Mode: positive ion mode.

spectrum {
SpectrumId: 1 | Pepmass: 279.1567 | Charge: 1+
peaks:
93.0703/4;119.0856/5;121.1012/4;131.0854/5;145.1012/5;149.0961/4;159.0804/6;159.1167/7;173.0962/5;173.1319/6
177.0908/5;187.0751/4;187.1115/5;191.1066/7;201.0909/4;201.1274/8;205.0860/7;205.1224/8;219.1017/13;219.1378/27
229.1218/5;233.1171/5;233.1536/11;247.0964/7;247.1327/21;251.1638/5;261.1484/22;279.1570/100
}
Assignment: Likely formula C14H24O4 ([M+Na]+, ion C14H24NaO4+). This ion alone may not settle the call. (p = 0.92). Observed at 8.2 min.

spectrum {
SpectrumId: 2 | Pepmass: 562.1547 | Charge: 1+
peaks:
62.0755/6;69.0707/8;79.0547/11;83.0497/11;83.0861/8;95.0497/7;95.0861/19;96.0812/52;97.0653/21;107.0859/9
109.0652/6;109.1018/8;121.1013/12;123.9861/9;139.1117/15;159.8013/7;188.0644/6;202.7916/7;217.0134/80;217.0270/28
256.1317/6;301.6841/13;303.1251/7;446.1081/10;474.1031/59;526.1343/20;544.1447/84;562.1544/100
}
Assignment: Level 4: C26H27NO13 | [M+H]+. Observed at 8.9 min.

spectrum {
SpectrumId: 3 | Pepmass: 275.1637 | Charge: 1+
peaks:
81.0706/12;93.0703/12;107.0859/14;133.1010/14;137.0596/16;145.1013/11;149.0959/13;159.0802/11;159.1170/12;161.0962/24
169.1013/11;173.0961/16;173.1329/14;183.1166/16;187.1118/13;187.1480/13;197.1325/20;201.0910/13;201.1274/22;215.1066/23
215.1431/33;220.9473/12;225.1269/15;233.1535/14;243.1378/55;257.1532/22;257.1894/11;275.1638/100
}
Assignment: Composition C17H23O3+; not identified further. (p = 1.00). Observed at 9.3 min.

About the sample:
Source given for the study: environmental samples
Sample: method: laboratory 8; extract: PPL solid-phase extraction; material: algae extract 15% in marine DOM
Study: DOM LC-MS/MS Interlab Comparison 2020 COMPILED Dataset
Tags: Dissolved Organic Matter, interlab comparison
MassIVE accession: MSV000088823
